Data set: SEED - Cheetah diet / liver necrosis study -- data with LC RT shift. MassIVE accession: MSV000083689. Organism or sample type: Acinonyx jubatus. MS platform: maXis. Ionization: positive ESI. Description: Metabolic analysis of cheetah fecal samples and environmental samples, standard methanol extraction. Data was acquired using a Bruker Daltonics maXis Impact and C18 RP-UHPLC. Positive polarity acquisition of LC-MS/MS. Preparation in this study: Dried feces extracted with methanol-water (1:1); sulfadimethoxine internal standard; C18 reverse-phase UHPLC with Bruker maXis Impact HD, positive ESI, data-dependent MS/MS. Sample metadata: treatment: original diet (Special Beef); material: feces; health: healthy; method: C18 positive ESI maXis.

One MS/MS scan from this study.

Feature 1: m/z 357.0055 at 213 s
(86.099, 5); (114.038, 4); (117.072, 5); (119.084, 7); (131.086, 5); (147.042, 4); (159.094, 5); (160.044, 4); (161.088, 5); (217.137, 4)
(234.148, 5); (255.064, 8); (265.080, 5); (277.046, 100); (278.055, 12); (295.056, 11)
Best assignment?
Likely formula C15H10O7S ([M+Na]+, ion C15H10NaO7S+). Another ion of the same compound would help confirm this. Confidence 0.91.
